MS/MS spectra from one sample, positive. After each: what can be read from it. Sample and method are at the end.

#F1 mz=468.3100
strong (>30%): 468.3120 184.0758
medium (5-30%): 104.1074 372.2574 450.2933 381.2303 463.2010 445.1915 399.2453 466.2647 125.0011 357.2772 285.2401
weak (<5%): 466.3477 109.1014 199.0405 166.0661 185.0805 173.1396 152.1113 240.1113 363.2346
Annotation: lysophosphatidylcholine; LPC 14:0; C22H46NO7P; [M+H]+. Elutes at 409 s.
Fragment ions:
- 104.1074 C5H14NO+
- 109.1014 C8H13+
- 125.0011 C2H6O4P+
- 166.0661 C12H8N+
- 468.3120 precursor

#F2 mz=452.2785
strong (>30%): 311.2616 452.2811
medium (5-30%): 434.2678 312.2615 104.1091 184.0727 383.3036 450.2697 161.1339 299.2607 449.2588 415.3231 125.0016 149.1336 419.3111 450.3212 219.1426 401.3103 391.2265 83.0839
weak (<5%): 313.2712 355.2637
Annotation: The ion is C21H43NO7P+. Elutes at 419 s.
Fragment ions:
- 104.1091 C5H14NO+
- 125.0016 C2H6O4P+
- 149.1336 C11H17+
- 161.1339 C12H17+
- 299.2607 C18H35O3+ loss of C3H8NO4P
- 311.2616 C19H35O3+ loss of C2H8NO4P
- 355.2637 C17H40O5P+ loss of C4H3NO2
- 391.2265 C19H36O6P+ loss of C2H7NO
- 434.2678 C21H41NO6P+ loss of H2O
- 452.2811 precursor

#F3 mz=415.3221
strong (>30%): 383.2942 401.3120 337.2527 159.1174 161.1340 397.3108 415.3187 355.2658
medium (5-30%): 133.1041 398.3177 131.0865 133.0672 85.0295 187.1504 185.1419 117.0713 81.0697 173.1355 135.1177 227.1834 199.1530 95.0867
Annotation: The ion is C27H43O3+. Likely class: Steroids and steroid derivatives. Elutes at 421 s.
Fragment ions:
- 81.0697 C6H9+
- 85.0295 C4H5O2+
- 95.0867 C7H11+
- 117.0713 C9H9+
- 131.0865 C10H11+
- 133.0672 C9H9O+
- 135.1177 C10H15+
- 159.1174 C12H15+
- 161.1340 C12H17+
- 187.1504 C14H19+
- 337.2527 C24H33O+ loss of C3H10O2
- 355.2658 C24H35O2+ loss of C3H8O
- 383.2942 C26H39O2+ loss of CH4O
- 397.3108 C27H41O2+ loss of H2O

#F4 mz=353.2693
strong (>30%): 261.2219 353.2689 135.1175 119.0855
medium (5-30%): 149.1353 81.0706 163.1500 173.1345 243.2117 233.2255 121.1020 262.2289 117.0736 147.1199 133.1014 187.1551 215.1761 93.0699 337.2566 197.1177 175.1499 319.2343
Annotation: The ion is C21H37O4+. Elutes at 422 s.
Fragment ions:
- 81.0706 C6H9+
- 93.0699 C7H9+
- 119.0855 C9H11+
- 121.1020 C9H13+
- 133.1014 C10H13+
- 135.1175 C10H15+
- 163.1500 C12H19+ loss of C9H18O4
- 173.1345 C13H17+ loss of C8H20O4
- 175.1499 C13H19+ loss of C8H18O4
- 197.1177 C11H17O3+ loss of C10H20O
- 243.2117 C18H27+ loss of C3H10O4
- 261.2219 C18H29O+ loss of C3H8O3
- 353.2689 precursor

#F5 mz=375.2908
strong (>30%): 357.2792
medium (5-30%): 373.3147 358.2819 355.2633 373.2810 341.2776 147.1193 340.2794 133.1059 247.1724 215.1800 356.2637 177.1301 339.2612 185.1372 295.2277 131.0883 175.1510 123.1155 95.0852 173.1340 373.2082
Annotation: The ion is C24H39O3+. Likely class: Steroids and steroid derivatives. Elutes at 424 s.
Fragment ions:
- 95.0852 C7H11+
- 147.1193 C11H15+
- 173.1340 C13H17+
- 175.1510 C13H19+
- 177.1301 C12H17O+ loss of C12H22O2
- 215.1800 C16H23+ loss of C8H16O3
- 247.1724 C16H23O2+ loss of C8H16O
- 295.2277 C18H31O3+ loss of C6H8
- 357.2792 C24H37O2+ loss of H2O

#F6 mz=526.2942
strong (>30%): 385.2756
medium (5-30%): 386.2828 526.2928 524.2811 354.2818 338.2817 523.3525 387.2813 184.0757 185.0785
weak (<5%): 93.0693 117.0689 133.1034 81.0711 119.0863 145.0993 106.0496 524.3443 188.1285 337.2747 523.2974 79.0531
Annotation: The ion is C27H45NO7P+. Likely class: Glycerophospholipids. Elutes at 431 s.
Fragment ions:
- 93.0693 C7H9+
- 133.1034 C10H13+
- 385.2756 C25H37O3+ loss of C2H8NO4P
- 386.2828 C21H41NO3P+ loss of C6H4O4
- 526.2928 precursor

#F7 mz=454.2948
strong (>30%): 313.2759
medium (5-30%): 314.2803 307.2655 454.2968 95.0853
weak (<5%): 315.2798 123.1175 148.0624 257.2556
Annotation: [M+H]+ of LPE 16:0, C21H44NO7P (rule-based lipid annotation). Elutes at 441 s.
Fragment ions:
- 95.0853 C7H11+
- 307.2655 C20H35O2+ loss of CH10NO5P
- 313.2759 C19H37O3+ loss of C2H8NO4P
- 454.2968 precursor

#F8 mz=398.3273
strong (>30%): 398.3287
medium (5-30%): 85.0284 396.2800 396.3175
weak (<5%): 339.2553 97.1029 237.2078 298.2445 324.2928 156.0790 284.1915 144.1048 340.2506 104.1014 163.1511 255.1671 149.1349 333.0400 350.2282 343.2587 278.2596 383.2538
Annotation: The ion is C23H44NO4+. Likely class: Fatty Acyls. Elutes at 443 s.
Fragment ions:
- 85.0284 C4H5O2+
- 97.1029 C7H13+
- 324.2928 C20H38NO2+ loss of C3H6O2
- 339.2553 C20H35O4+ loss of C3H9N
- 340.2506 C19H34NO4+ loss of C4H10
- 398.3287 precursor

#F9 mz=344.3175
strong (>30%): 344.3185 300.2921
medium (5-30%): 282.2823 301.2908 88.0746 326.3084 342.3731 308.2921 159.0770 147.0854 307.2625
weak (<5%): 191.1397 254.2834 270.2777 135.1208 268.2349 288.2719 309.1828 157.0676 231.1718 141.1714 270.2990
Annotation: The ion is C20H42NO3+. Elutes at 444 s.
Fragment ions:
- 282.2823 C18H36NO+ loss of C2H6O2
- 300.2921 C18H38NO2+ loss of C2H4O
- 326.3084 C20H40NO2+ loss of H2O
- 344.3185 precursor

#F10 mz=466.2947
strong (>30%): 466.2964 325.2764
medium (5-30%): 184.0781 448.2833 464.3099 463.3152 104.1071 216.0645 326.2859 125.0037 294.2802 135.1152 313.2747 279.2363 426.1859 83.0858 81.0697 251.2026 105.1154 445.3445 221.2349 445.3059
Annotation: The ion is C22H45NO7P+. Elutes at 444 s.
Fragment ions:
- 81.0697 C6H9+
- 83.0858 C6H11+
- 104.1071 C5H14NO+
- 184.0781 C12H10NO+
- 216.0645 C5H15NO6P+
- 251.2026 C16H27O2+
- 279.2363 C18H31O2+ loss of C4H14NO5P
- 294.2802 C19H36NO+ loss of C3H9O6P
- 313.2747 C19H37O3+ loss of C3H8NO4P
- 325.2764 C20H37O3+ loss of C2H8NO4P
- 448.2833 C22H43NO6P+ loss of H2O
- 466.2964 precursor

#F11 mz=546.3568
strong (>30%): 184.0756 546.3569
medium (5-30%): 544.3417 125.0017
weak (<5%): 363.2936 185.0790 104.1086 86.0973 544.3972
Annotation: lysophosphatidylcholine; LPC 20:3; C28H52NO7P; [M+H]+. Elutes at 452 s.
Fragment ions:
- 125.0017 C2H6O4P+
- 363.2936 C23H39O3+ loss of C5H14NO4P
- 546.3569 precursor

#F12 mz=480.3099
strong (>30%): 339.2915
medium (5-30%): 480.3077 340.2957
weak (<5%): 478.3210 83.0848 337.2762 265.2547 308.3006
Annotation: lysophosphatidylethanolamine; LPE 18:1; C23H46NO7P; [M+H]+. Elutes at 453 s.
Fragment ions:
- 339.2915 C21H39O3+ loss of C2H8NO4P
- 480.3077 precursor

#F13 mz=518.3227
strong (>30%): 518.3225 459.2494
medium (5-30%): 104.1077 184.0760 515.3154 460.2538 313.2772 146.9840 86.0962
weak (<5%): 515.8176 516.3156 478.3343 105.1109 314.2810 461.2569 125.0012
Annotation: [M+Na]+ of C24H50NO7P. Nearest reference: LPC 16:0; the fit is partial. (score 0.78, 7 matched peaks). Elutes at 455 s.
Fragment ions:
- 86.0962 C5H12N+
- 104.1077 C5H14NO+
- 313.2772 C19H37O3+
- 459.2494 C21H41NaO7P+ loss of C3H9N
- 518.3225 precursor

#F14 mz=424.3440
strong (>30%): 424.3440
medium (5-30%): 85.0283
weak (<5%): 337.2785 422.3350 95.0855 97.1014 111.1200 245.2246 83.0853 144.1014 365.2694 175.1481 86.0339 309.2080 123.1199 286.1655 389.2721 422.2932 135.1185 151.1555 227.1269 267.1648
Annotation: [M+H]+ of CAR 18:2, C25H45NO4 (rule-based lipid annotation). Double-bond position and branching are not determined. Elutes at 460 s.
Fragment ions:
- 83.0853 C6H11+
- 85.0283 C4H5O2+
- 95.0855 C7H11+
- 97.1014 C7H13+
- 135.1185 C10H15+
- 175.1481 C13H19+
- 309.2080 C18H29O4+ loss of C7H17N
- 365.2694 C22H37O4+ loss of C3H9N
- 424.3440 precursor

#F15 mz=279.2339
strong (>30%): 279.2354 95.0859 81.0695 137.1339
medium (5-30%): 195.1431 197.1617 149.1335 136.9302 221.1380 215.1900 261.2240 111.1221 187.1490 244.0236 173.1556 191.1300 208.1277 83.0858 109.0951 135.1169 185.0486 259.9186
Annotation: The ion is C18H31O2+. Elutes at 462 s.
Fragment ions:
- 81.0695 C6H9+ loss of C12H22O2
- 83.0858 C6H11+ loss of C12H20O2
- 95.0859 C7H11+ loss of C11H20O2
- 135.1169 C10H15+ loss of C8H16O2
- 137.1339 C10H17+ loss of C8H14O2
- 149.1335 C11H17+ loss of C7H14O2
- 173.1556 C10H21O2+ loss of C8H10
- 261.2240 C18H29O+ loss of H2O
- 279.2354 precursor

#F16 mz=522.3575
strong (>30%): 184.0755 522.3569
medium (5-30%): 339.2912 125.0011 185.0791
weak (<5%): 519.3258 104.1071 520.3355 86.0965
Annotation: Fragments are those of a lysophosphatidylcholine. Mass fits LPC 18:1, C26H52NO7P, as [M+H]+. Double-bond position and branching are not determined. Elutes at 463 s.
Fragment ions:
- 125.0011 C2H6O4P+
- 339.2912 C21H39O3+ loss of C5H14NO4P
- 522.3569 precursor

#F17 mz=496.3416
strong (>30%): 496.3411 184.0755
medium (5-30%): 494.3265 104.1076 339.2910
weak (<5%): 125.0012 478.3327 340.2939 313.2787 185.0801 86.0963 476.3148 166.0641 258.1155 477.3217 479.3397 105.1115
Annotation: LPC 16:0, C24H50NO7P, [M+H]+; lysophosphatidylcholine by its class-specific fragments. Elutes at 469 s.
Fragment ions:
- 86.0963 C5H12N+
- 104.1076 C5H14NO+
- 125.0012 C2H6O4P+
- 339.2910 C21H39O3+ loss of C3H12NO4P
- 478.3327 C24H49NO6P+ loss of H2O
- 496.3411 precursor

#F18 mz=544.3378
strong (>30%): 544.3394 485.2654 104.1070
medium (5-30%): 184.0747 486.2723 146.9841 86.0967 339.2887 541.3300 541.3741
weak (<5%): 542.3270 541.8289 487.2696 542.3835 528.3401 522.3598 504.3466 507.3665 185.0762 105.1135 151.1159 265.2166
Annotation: Likely formula C26H52NO7P ([M+Na]+, ion C26H52NNaO7P+). Likely class: Glycerophospholipids. Elutes at 470 s.
Fragment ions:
- 86.0967 C5H12N+
- 104.1070 C5H14NO+
- 485.2654 C23H43NaO7P+ loss of C3H9N
- 544.3394 precursor

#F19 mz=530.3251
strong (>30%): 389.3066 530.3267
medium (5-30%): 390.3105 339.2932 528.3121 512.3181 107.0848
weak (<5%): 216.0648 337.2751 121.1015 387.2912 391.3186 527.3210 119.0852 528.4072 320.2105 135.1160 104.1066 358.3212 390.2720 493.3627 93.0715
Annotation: LPE 22:4, C27H48NO7P, [M+H]+; lysophosphatidylethanolamine by its class-specific fragments. Elutes at 471 s.
Fragment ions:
- 216.0648 C5H15NO6P+
- 339.2932 C21H39O3+ loss of C6H10NO4P
- 389.3066 C25H41O3+ loss of C2H8NO4P
- 512.3181 C27H47NO6P+ loss of H2O
- 530.3267 precursor

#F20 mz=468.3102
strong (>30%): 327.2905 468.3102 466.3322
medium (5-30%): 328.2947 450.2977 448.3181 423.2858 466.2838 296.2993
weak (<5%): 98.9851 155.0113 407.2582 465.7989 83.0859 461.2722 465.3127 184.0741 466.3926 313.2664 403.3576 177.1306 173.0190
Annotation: LPE 17:0, C22H46NO7P, [M+H]+; lysophosphatidylethanolamine by its class-specific fragments. Elutes at 474 s.
Fragment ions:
- 98.9851 H4O4P+
- 155.0113 C3H8O5P+
- 296.2993 C19H38NO+ loss of C3H9O6P
- 327.2905 C20H39O3+ loss of C2H8NO4P
- 407.2582 C20H40O6P+ loss of C2H7NO
- 450.2977 C22H45NO6P+ loss of H2O
- 468.3102 precursor

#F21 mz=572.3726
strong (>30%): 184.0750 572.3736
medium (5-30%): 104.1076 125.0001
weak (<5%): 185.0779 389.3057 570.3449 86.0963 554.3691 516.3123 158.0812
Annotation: Lipid: LPC 22:4 (C30H54NO7P, [M+H]+). Elutes at 475 s.
Fragment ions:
- 104.1076 C5H14NO+
- 125.0001 C2H6O4P+
- 184.0750 C5H15NO4P+
- 572.3736 precursor

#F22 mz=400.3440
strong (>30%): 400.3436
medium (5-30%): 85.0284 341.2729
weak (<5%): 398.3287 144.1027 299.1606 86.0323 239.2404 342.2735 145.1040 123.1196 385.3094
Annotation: Fragments are those of a acylcarnitine. Mass fits CAR 16:0, C23H45NO4, as [M+H]+. The spectrum gives chain length, not branching or attachment site. Elutes at 477 s.
Fragment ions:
- 85.0284 C4H5O2+
- 144.1027 C7H14NO2+
- 239.2404 C16H31O+ loss of C7H15NO3
- 341.2729 C20H37O4+ loss of C3H9N
- 400.3436 precursor

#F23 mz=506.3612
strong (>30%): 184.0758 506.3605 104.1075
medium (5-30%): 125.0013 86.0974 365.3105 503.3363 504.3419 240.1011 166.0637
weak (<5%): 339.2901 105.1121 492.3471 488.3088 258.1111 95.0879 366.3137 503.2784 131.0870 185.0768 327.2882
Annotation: [M+H]+ of LPC O-18:2, C26H52NO6P. Elutes at 484 s.
Fragment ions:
- 86.0974 C5H12N+
- 104.1075 C5H14NO+
- 125.0013 C2H6O4P+
- 166.0637 C5H13NO3P+
- 240.1011 C8H19NO5P+
- 339.2901 C21H39O3+ loss of C5H14NO3P
- 365.3105 C23H41O3+ loss of C3H12NO3P
- 492.3471 C25H51NO6P+ loss of CH2
- 506.3605 precursor

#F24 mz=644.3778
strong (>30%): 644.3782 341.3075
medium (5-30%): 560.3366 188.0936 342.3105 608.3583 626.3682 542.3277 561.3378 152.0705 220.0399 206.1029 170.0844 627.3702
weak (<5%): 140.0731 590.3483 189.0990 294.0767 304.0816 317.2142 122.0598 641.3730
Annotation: Likely formula C29H58NO12P ([M+H]+, ion C29H59NO12P+). Likely class: Glycerophospholipids. Elutes at 489 s.
Chance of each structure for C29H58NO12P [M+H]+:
- CCCCCCCCCCCCCCCCCC(=O)OCC(O)COP(=O)(O)OCCNCC1(O)OCC(O)C(O)C1O 0.32
- CCCCCCCCCCCCCCCCCC(=O)OC(CO)COP(=O)(O)OCCNCC1(O)OCC(O)C(O)C1O 0.17
- other 0.51
Fragment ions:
- 122.0598 C7H8NO+
- 140.0731 C7H10NO2+
- 152.0705 C8H10NO2+
- 188.0936 C8H14NO4+
- 206.1029 C8H16NO5+
- 317.2142 C20H29O3+
- 341.3075 C21H41O3+
- 542.3277 C28H49NO7P+ loss of CH10O5
- 560.3366 C28H51NO8P+ loss of CH8O4
- 590.3483 C29H53NO9P+ loss of 3 H2O
- 608.3583 C29H55NO10P+ loss of 2 H2O
- 626.3682 C29H57NO11P+ loss of H2O
- 644.3782 precursor

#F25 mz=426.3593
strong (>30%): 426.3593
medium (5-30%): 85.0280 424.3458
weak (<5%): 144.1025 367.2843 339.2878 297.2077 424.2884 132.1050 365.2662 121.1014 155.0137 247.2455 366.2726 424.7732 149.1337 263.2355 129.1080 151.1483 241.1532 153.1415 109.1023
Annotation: [M+H]+ of CAR 18:1, C25H47NO4 (rule-based lipid annotation). Elutes at 489 s.
Fragment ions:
- 85.0280 C4H5O2+
- 121.1014 C9H13+
- 144.1025 C7H14NO2+
- 149.1337 C11H17+
- 151.1483 C11H19+
- 247.2455 C18H31+ loss of C7H17NO4
- 297.2077 C17H29O4+ loss of C8H19N
- 367.2843 C22H39O4+ loss of C3H9N
- 426.3593 precursor

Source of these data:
Organism: Mus musculus
Mass spectrometer: maXis
Preparation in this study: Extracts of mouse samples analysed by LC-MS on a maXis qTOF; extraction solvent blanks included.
Sample metadata: genotype: Cd8a knockout; model: MUP-uPA
Dataset: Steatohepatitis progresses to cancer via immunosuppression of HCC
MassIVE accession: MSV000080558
